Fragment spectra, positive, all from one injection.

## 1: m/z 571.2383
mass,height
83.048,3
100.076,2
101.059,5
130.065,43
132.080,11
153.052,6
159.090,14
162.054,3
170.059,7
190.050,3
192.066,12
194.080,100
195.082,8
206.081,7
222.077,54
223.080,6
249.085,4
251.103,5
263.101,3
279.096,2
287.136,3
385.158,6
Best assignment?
C28H35N4O9+; most likely C28H34N4O9 as [M+H]+. No structure assigned. Class: Carboxylic acids and derivatives. (p = 0.94). Eluted at 4.1 min.
Chance of each structure for C28H34N4O9 [M+H]+: TMC-2A, COc1c(O)cc2c(c1O)CN(C(=O)C(N)Cc1c[nH]c3ccccc13)C(C(=O)NC(CC(CO)CO)C(=O)O)C2 0.50; COc1cc2c(c(O)c1O)CC(C(=O)NC(CC(CO)CO)C(=O)O)N(C(=O)C(N)Cc1c[nH]c3ccccc13)C2 (in silico) 0.04; not listed 0.46

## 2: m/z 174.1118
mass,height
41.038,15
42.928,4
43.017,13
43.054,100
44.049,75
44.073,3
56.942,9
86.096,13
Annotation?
N-acetyl-l-leucine, C8H15NO3, [M+H]+, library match (level 2). SMILES CC(O)=NC(CC(C)C)C(=O)O No standard was run, so an isomer is possible. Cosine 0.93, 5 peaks. Eluted at 4.1 min.

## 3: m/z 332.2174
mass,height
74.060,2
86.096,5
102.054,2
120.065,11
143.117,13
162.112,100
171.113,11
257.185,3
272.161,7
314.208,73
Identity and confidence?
Peaks explained: 314.208 C15H28N3O4+, 171.113 C8H15N2O2+, 162.112 C7H16NO3+, 143.117 C7H15N2O+, 120.065 C4H10NO3+, 86.096 C5H12N+. C15H30N3O5+; most likely C15H29N3O5 as [M+H]+. No structure assigned. Class: Carboxylic acids and derivatives. (p = 0.99). Eluted at 4.3 min.

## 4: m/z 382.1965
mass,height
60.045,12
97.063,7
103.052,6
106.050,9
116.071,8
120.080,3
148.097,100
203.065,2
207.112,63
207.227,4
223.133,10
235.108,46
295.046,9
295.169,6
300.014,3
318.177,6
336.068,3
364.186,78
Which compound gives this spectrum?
Assigned ions: 364.186 C18H26N3O5+, 235.108 C12H15N2O3+, 207.112 C11H15N2O2+, 148.097 C6H14NO3+. C18H28N3O6+; most likely C18H27N3O6 as [M+H]+. No structure assigned. (p = 0.98). Eluted at 4.4 min.

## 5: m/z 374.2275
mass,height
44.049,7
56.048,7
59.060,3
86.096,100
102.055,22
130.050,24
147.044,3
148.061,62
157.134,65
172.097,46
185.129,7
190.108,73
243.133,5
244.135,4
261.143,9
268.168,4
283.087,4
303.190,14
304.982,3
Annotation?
Main product ions: 190.108 C8H16NO4+, 157.134 C8H17N2O+, 148.061 C5H10NO4+, 86.096 C5H12N+. C17H32N3O6+; most likely C17H31N3O6 as [M+H]+. No structure assigned. (p = 0.97). Eluted at 4.5 min.

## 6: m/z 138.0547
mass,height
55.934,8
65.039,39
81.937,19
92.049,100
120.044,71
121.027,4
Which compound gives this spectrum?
The ion is C7H8NO2+. Class: Benzene and substituted derivatives. (p = 1.00). Eluted at 4.6 min.

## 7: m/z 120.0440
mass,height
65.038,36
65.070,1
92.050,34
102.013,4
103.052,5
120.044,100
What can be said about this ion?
The ion is C7H6NO+. (p = 1.00). Eluted at 4.6 min.

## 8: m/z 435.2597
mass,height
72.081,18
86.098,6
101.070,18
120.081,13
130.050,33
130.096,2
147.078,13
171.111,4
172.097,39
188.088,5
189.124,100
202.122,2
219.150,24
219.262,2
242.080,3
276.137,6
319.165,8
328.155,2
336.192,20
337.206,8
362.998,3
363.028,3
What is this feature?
C22H35N4O5+; most likely C22H34N4O5 as [M+H]+. No structure assigned. Class: Carboxylic acids and derivatives. (p = 0.97). Eluted at 4.8 min.
Chance of each structure for C22H34N4O5 [M+H]+: CC(C)OC(=O)C(CCC(N)=O)NC(=O)C(Cc1ccccc1)NC(=O)C(N)C(C)C (in silico) 0.11; not listed 0.89

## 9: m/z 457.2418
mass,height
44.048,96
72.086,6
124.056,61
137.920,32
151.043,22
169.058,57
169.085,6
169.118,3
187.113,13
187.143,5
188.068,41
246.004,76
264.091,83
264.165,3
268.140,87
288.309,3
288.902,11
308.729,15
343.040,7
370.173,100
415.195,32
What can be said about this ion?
C22H34N4NaO5+; most likely C22H34N4O5 as [M+Na]+. No structure assigned. Class: Carboxylic acids and derivatives. Another ion of the same compound would help confirm this. (p = 0.90). Eluted at 4.8 min.

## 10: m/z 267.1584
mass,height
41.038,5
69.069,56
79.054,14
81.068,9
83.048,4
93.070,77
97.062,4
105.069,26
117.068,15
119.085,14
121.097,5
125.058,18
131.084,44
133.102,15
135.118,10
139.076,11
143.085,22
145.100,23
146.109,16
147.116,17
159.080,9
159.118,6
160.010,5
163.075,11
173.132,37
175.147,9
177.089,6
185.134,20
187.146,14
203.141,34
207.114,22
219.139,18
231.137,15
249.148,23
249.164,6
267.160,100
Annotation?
The ion is C15H23O4+. (p = 1.00). Eluted at 4.9 min.

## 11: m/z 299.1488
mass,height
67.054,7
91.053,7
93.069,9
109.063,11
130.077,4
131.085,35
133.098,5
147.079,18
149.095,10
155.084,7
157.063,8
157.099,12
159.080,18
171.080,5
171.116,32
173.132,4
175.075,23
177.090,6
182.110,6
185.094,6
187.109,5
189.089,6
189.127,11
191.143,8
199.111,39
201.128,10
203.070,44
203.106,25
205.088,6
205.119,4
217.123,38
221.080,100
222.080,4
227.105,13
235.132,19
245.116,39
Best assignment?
Fragments: 221.080 C12H13O4+, 203.070 C12H11O3+. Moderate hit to Hydroheptilidic-acid, C12C(=O)OCC1(O)CCC(C(C)C)C2C=C(CO)C(=O)O; C15H22O6 as [M+H]+. The formula is firmer than the structure. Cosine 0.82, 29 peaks. Eluted at 4.9 min.

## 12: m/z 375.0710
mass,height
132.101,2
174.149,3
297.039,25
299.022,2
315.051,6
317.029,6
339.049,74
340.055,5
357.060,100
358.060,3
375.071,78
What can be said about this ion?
C18H15O9+; most likely C18H14O9 as [M+H]+. No structure assigned. (p = 0.99). Eluted at 5.0 min.

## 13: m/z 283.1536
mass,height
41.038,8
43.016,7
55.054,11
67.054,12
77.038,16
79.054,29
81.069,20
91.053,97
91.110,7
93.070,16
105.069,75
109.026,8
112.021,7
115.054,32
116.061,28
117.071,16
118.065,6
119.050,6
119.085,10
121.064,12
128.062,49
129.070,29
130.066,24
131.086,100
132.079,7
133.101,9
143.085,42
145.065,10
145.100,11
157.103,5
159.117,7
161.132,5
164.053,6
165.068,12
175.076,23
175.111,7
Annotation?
Fragments: 143.085 C11H11+, 131.086 C10H11+, 105.069 C8H9+, 91.053 C7H7+. The ion is C15H23O5+. (p = 1.00). Eluted at 5.3 min.

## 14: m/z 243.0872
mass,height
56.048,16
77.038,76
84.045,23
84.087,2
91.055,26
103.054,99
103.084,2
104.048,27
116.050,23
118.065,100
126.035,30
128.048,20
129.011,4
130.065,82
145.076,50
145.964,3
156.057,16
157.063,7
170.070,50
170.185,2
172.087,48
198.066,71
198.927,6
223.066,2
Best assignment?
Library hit: lumichrome; C12H10N4O2; [M+H]+; Cc1cc2nc3[nH]c(=O)[nH]c(=O)c3nc2cc1C. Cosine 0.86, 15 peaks. Eluted at 5.4 min.

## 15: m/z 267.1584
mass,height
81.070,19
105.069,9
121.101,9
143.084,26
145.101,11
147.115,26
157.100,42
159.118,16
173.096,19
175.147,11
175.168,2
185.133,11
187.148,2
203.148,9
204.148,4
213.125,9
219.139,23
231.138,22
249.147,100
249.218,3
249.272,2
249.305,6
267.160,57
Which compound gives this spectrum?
Fragments: 249.147 C15H21O3+, 231.138 C15H19O2+, 81.070 C6H9+. The ion is C15H23O4+. Class: Prenol lipids. (p = 1.00). Eluted at 5.4 min.

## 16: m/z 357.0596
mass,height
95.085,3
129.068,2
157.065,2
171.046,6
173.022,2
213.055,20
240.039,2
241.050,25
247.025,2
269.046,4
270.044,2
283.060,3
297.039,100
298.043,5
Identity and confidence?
C18H13O8+; most likely C18H12O8 as [M+H]+. No structure assigned. (p = 0.95). Eluted at 5.8 min.
Chance of each structure for C18H12O8 [M+H]+: CC(=O)OC1Oc2ccccc2-c2c1oc1cc(O)c(O)c(O)c1c2=O 0.05; CC(=O)OC1Oc2c(O)cccc2-c2c1oc1cc(O)cc(O)c1c2=O (in silico) 0.03; CC(=O)OC1CC(=O)c2c1c1c(O)cc3c(c1oc2=O)C1C=COC1O3 (in silico) 0.03; not listed 0.89

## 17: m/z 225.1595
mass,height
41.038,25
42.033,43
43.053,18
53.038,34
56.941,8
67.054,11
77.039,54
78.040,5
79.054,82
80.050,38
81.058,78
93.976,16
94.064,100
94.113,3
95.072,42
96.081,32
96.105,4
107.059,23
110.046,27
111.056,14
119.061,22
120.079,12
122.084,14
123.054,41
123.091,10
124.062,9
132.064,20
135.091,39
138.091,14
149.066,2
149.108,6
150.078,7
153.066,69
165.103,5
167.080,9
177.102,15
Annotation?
The ion is C12H21N2O2+. Class: Diazines. (p = 0.92). Eluted at 5.8 min.

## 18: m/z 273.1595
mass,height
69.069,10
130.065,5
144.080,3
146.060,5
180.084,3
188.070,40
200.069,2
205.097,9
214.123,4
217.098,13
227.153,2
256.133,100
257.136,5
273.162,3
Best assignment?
Level 3: related to the [M+H]+ ion of Tryptophan butyl ester, CCCCOC(=O)C(N)Cc1c[nH]c2ccccc12, with +C (+12.0000 Da). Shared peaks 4, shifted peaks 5. That gives C16H20N2O2 ([M+H]+). The formula is firmer than the structure. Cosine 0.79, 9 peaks. Eluted at 6.0 min.

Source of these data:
Species: Aspergillus section Flavi
Mass spectrometer: Agilent Quadrupole Time-of-Flight LC/MS
Medium: Czapek yeast agar (CYA)
Time: 7 days
Material: agar culture plugs
Extract: isopropanol:ethyl acetate (1:3) with 1% formic acid
Data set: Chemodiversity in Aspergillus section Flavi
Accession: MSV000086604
